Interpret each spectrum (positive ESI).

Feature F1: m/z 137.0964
137.0963  1000 <precursor>; 122.0729  263 <C8H10O+•>; 109.1017  188 <C8H13+ (CO lost)>; 67.0552  76 <C5H7+ (C4H6O lost)>; 119.0858  71 <C9H11+ (H2O lost)>; 95.0862  34 <C7H11+ (C2H2O lost)>; 81.0707  32 <C6H9+ (C3H4O lost)>; 122.0366  31; 107.0492  25 <C7H7O+ (C2H6 lost)>; 91.0548  21 <C7H7+ (C2H6O lost)>; 121.0652  18 <C8H9O+ (CH4 lost)>; 95.0498  15 <C6H7O+ (C3H6 lost)>
Result: The ion is C9H13O+. Collision energy 27.5.

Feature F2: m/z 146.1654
72.0816  1000 <C4H10N+ (*CCCCN)>; 112.1125  246; 129.1389  137 <C7H17N2+ (NH3 lost)>; 146.1653  134 <precursor>; 75.0925  72 <C3H11N2+ (C4H9N lost)>; 58.0661  62 <C3H8N+ (C4H12N2 lost)>; 84.0815  46
Result: Best structure, with high confidence: spermidine, NCCCCNCCCN (C7H19N3, [M+H]+). Collision energy 27.5.
Candidates for C7H19N3 [M+H]+, with the chance of each: 0.92 spermidine, NCCCCNCCCN | 0.08 other

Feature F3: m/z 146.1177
87.0447  1000 <C4H7O2+ (C3H9N lost)>; 86.0607  442 <C4H8NO+ (C3H8O lost)>; 146.1174  361 <precursor>; 104.0711  184 <C4H10NO2+ (C3H6 lost)>; 60.0566  163; 60.0817  152 <C3H10N+ (C4H6O2 lost)>; 128.0820  136; 111.0557  78
Result: The ion is C7H16NO2+. Collision energy 27.5.

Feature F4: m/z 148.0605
84.0451  1000 <C4H6NO+ (CH2O2 + H2O lost)>; 102.0555  287 <C4H8NO2+ (CH2O2 lost)>; 130.0500  233 <C5H8NO3+ (H2O lost)>; 148.0604  57 <precursor>
Result: C5H9NO4, seen as [M+H]+. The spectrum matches glutamic acid, NC(CCC(=O)O)C(=O)O (MSI level 2). Collision energy 27.5.

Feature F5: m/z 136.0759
91.0549  1000 <C7H7+ (CH3NO lost)>; 136.0758  566 <precursor>; 119.0495  519 <C8H7O+ (NH3 lost)>; 118.0658  44 <C8H8N+ (H2O lost)>
Result: The ion is C8H10NO+. Collision energy 27.5.

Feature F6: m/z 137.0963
137.0963  1000 <precursor>; 122.0729  243 <C8H10O+•>; 109.1016  187 <C8H13+ (CO lost)>; 119.0859  75 <C9H11+ (H2O lost)>; 122.0366  72; 81.0706  67 <C6H9+ (C3H4O lost)>; 67.0552  64 <C5H7+ (C4H6O lost)>; 95.0862  52 <C7H11+ (C2H2O lost)>; 91.0548  32 <C7H7+ (C2H6O lost)>; 94.0419  22; 121.0651  21 <C8H9O+ (CH4 lost)>; 109.0654  19 <C7H9O+ (C2H4 lost)>; 107.0497  17 <C7H7O+ (C2H6 lost)>; 95.0498  14 <C6H7O+ (C3H6 lost)>
Result: The ion is C9H13O+. Collision energy 27.5.

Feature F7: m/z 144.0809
144.0809  1000 <precursor>; 117.0702  50 <C9H9+ (HCN lost)>; 103.0544  9 <C8H7+ (C2H3N lost)>; 115.0547  9 <C9H7+ (CH3N lost)>
Result: The ion is C10H10N+. Collision energy 27.5.

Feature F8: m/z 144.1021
144.1021  1000 <precursor>; 85.0655  89 <C5H9O+ (C2H5NO lost)>; 121.0167  45; 60.0818  44 <C3H10N+ (C4H4O2 lost)>; 70.0660  24 <C4H8N+ (C3H6O2 lost)>; 84.0815  23 <C5H10N+ (C2H4O2 lost)>; 98.0970  22 <C6H12N+ (CH2O2 lost)>; 58.0661  20 <C3H8N+ (C4H6O2 lost)>; 67.0551  19 <C5H7+ (C2H7NO2 lost)>; 84.0451  16 <C4H6NO+ (C3H8O lost)>; 126.0749  11; 103.0067  10; 139.0270  8; 57.0708  7 <C4H9+ (C3H5NO2 lost)>
Result: The ion is C7H14NO2+. Collision energy 27.5.

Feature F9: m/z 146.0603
118.0655  1000 <C8H8N+ (CO lost)>; 146.0602  390 <precursor>; 91.0549  53 <C7H7+ (C2HNO lost)>
Result: The ion is C9H8NO+. Collision energy 27.5.

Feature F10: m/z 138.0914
121.0651  1000 <C8H9O+ (NH3 lost)>; 93.0705  58 <C7H9+ (CH3NO lost)>
Result: The ion is C8H12NO+. Collision energy 27.5.

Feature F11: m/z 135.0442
135.0442  1000 <precursor>; 89.0392  389 <C7H5+ (CH2O2 lost)>; 117.0338  338 <C8H5O+ (H2O lost)>; 107.0497  153 <C7H7O+ (CO lost)>; 98.9760  93; 79.0550  84 <C6H7+ (C2O2 lost)>; 116.9862  31; 95.0497  28
Result: The ion is C8H7O2+. Collision energy 27.5.

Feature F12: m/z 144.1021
98.0970  1000 <C6H12N+ (CH2O2 lost)>; 144.1021  611 <precursor>; 70.0660  126 <C4H8N+ (C3H6O2 lost)>; 121.0167  99; 103.0065  51
Result: The ion is C7H14NO2+. Collision energy 27.5.

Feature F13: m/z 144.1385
144.1384  1000 <precursor>; 71.0864  71 <C5H11+ (C3H7NO lost)>; 102.0917  20 <C5H12NO+ (C3H6 lost)>; 72.0451  16 <C3H6NO+ (C5H12 lost)>; 99.0808  15 <C6H11O+ (C2H7N lost)>; 98.0607  9; 121.0081  5
Result: Ion C8H18NO+, likely [M+H]+ of C8H17NO; structure open. Collision energy 27.5.
Candidates for C8H17NO [M+H]+, with the chance of each: 0.20 N,N-dimethylhexanamide, CCCCCC(=O)N(C)C | 0.80 other

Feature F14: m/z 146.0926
146.0925  1000 <precursor>; 87.0447  671 <C4H7O2+ (*CCCC(=O)O)>; 86.0607  434 <C4H8NO+ (CH4N2O lost)>; 104.0711  191 <C4H10NO2+ (CH2N2 lost)>; 60.0566  152; 128.0820  127 <C5H10N3O+ (H2O lost)>; 111.0557  66 <C5H7N2O+ (H2O + NH3 lost)>; 129.0662  31 <C5H9N2O2+ (NH3 lost)>
Result: 4-guanidinobutanoic acid, C5H11N3O2, [M+H]+, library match (level 2). SMILES N=C(N)NCCCC(=O)O No standard was run, so an isomer is possible. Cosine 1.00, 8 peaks. Collision energy 27.5.

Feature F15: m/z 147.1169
147.1169  1000 <precursor>; 105.0704  634 <C8H9+ (C3H6 lost)>; 119.0858  579 <C9H11+ (C2H4 lost)>; 91.0548  144 <C7H7+ (C4H8 lost)>; 55.0552  56 <C4H7+ (C7H8 lost)>; 123.9646  53; 103.0547  51 <C8H7+ (C3H8 lost)>; 145.1013  35; 107.0860  29 <C8H11+ (C3H4 lost)>
Result: The ion is C11H15+. Collision energy 27.5.

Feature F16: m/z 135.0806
135.0806  1000 <precursor>; 107.0497  798 <C7H7O+ (C2H4 lost)>; 71.0299  627; 80.0352  149; 107.0860  139 <C8H11+ (CO lost)>; 95.0498  126 <C6H7O+ (C3H4 lost)>; 79.0551  69 <C6H7+ (C3H4O lost)>; 93.0705  56 <C7H9+ (C2H2O lost)>; 91.0548  48 <C7H7+ (C2H4O lost)>; 62.0247  46; 117.0702  35 <C9H9+ (H2O lost)>
Result: The ion is C9H11O+. Collision energy 27.5.
Candidates, with the chance of each: 0.06 Chavicol, C=CCc1ccc(O)cc1 as [M+H]+ | 0.04 1-phenoxypropan-2-ol, CC(O)COc1ccccc1 as [M+H-H2O]+ | 0.90 other

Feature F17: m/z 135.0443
135.0443  1000 <precursor>; 89.0393  418 <C7H5+ (CH2O2 lost)>; 117.0339  328 <C8H5O+ (H2O lost)>; 107.0497  146 <C7H7O+ (CO lost)>; 79.0550  99 <C6H7+ (C2O2 lost)>; 95.0497  39
Result: The ion is C8H7O2+. Collision energy 27.5.

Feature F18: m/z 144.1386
144.1385  1000 <precursor>; 74.0609  868 <C3H8NO+ (C5H10 lost)>; 88.0764  355 <C4H10NO+ (C4H8 lost)>; 71.0864  270 <C5H11+ (C3H7NO lost)>; 70.0660  140 <C4H8N+ (C4H10O lost)>; 98.0606  81; 56.0504  67 <C3H6N+ (C5H12O lost)>; 85.0292  37; 139.0183  35
Result: Ion C8H18NO+, likely [M+H]+ of C8H17NO; structure open. Collision energy 27.5.

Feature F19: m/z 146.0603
118.0656  1000 <C8H8N+ (CO lost)>; 146.0603  400 <precursor>; 91.0550  58 <C7H7+ (C2HNO lost)>
Result: The ion is C9H8NO+. Collision energy 27.5.

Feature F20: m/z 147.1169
147.1169  1000 <precursor>; 105.0704  540 <C8H9+ (C3H6 lost)>; 119.0859  410 <C9H11+ (C2H4 lost)>; 91.0549  103 <C7H7+ (C4H8 lost)>; 123.9647  61; 55.0552  43 <C4H7+ (C7H8 lost)>; 103.0547  37 <C8H7+ (C3H8 lost)>; 145.1013  36; 119.0498  27
Result: The ion is C11H15+. Collision energy 27.5.

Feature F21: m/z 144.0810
144.0809  1000 <precursor>; 117.0702  31 <C9H9+ (HCN lost)>; 103.0546  12 <C8H7+ (C2H3N lost)>
Result: The ion is C10H10N+. Collision energy 27.5.

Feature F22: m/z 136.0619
136.0618  1000 <precursor>; 119.0355  15 <C5H3N4+ (NH3 lost)>; 94.0404  9 <C4H4N3+ (CH2N2 lost)>; 91.0547  6; 106.0736  5
Result: The ion is C5H6N5+. Collision energy 27.5.

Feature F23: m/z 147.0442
147.0441  1000 <precursor>; 119.0494  407 <C8H7O+ (CO lost)>; 91.0548  221 <C7H7+ (C2O2 lost)>; 103.0547  182 <C8H7+ (CO2 lost)>; 119.0855  32; 123.9644  17
Result: The ion is C9H7O2+. Collision energy 27.5.

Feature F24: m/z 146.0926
146.0925  1000 <precursor>; 87.0447  801 <C4H7O2+ (*CCCC(=O)O)>; 86.0608  399 <C4H8NO+ (CH4N2O lost)>; 104.0711  274 <C4H10NO2+ (CH2N2 lost)>; 60.0566  173; 129.0216  147; 128.0819  127 <C5H10N3O+ (H2O lost)>; 129.0659  88 <C5H9N2O2+ (NH3 lost)>; 111.0557  85 <C5H7N2O+ (H2O + NH3 lost)>; 72.0816  58; 114.0667  35
Result: Neutral formula C5H11N3O2 ([M+H]+); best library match 4-guanidinobutanoic acid, SMILES N=C(N)NCCCC(=O)O. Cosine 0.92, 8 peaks. Collision energy 27.5.

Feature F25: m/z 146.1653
72.0816  1000 <C4H10N+ (*CCCCN)>; 112.1124  271; 129.1388  159 <C7H17N2+ (NH3 lost)>; 146.1650  124 <precursor>; 75.0925  73 <C3H11N2+ (C4H9N lost)>; 58.0661  60 <C3H8N+ (C4H12N2 lost)>; 71.0864  50 <C5H11+ (C2H9N3 lost)>; 76.0401  47
Result: Best structure, with high confidence: spermidine, NCCCCNCCCN (C7H19N3, [M+H]+). Collision energy 27.5.
Candidates for C7H19N3 [M+H]+, with the chance of each: 0.91 spermidine, NCCCCNCCCN | 0.09 other

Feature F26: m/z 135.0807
103.0548  1000 <C8H7+ (CH4O lost)>; 105.0704  450 <C8H9+ (CH2O lost)>; 135.0807  346 <precursor>; 117.0702  192 <C9H9+ (H2O lost)>; 115.0546  100; 91.0549  75 <C7H7+ (C2H4O lost)>; 93.0705  70 <C7H9+ (C2H2O lost)>; 79.0551  66 <C6H7+ (C3H4O lost)>; 107.0861  66 <C8H11+ (CO lost)>
Result: The ion is C9H11O+. Collision energy 27.5.

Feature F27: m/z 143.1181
100.0762  1000 <C5H10NO+ (C2H5N lost)>; 87.0923  176 <C4H11N2+ (C3H4O lost)>; 125.0236  171; 79.0186  104; 88.0238  95; 97.0290  86; 72.0454  49 <C3H6NO+ (C4H9N lost)>; 69.0343  42 <C4H5O+ (C3H10N2 lost)>; 143.1178  41 <precursor>; 58.0661  40 <C3H8N+ (C4H7NO lost)>
Result: Ion C7H15N2O+, likely [M+H]+ of C7H14N2O; structure open. Collision energy 27.5.
Candidates for C7H14N2O [M+H]+, with the chance of each: 0.07 N-[3-(aziridin-1-yl)propyl]acetamide, CC(=O)NCCCN1CC1 (in silico) | 0.04 1-(4-methylpiperazin-1-yl)ethanone, CC(=O)N1CCN(C)CC1 | 0.03 OC1CC2NCCCN2C1 (in silico) | 0.86 other

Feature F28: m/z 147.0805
147.0805  1000 <precursor>; 119.0495  402 <C8H7O+ (C2H4 lost)>; 91.0549  247 <C7H7+ (C3H4O lost)>; 119.0859  145 <C9H11+ (CO lost)>; 132.0570  88 <C9H8O+•>; 103.0547  56 <C8H7+ (C2H4O lost)>; 105.0703  53 <C8H9+ (C2H2O lost)>; 123.9645  51; 115.0543  48 <C9H7+ (CH4O lost)>; 117.0704  42 <C9H9+ (CH2O lost)>; 84.0451  23; 130.0501  23
Result: The ion is C10H11O+. Collision energy 27.5.

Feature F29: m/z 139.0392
121.0287  1000 <C7H5O2+ (H2O lost)>; 139.0392  85 <precursor>; 56.9658  58
Result: Ion C7H7O3+, likely [M+H]+ of C7H6O3; structure open. Collision energy 27.5.
Candidates for C7H6O3 [M+H]+, with the chance of each: 0.16 Salicylic acid, O=C(O)c1ccccc1O | 0.84 other

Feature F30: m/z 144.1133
60.0566  1000; 144.1130  426 <precursor>; 84.0815  105 <C5H10N+ (CH4N2O lost)>; 121.0165  81; 98.0607  72 <C5H8NO+ (CH6N2 lost)>; 126.1028  63 <C6H12N3+ (H2O lost)>; 70.0660  51 <C4H8N+ (C2H6N2O lost)>; 98.0970  43
Result: Ion C6H14N3O+, likely [M+H]+ of C6H13N3O; structure open. Collision energy 27.5.
Candidates for C6H13N3O [M+H]+, with the chance of each: 0.14 2-(4-hydroxy-3-methylbut-2-enyl)guanidine, CC(=CCNC(=N)N)CO | 0.86 other

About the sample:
Study organism: Selaginella moellendorffii
Mass spectrometer: Q Exactive
Title: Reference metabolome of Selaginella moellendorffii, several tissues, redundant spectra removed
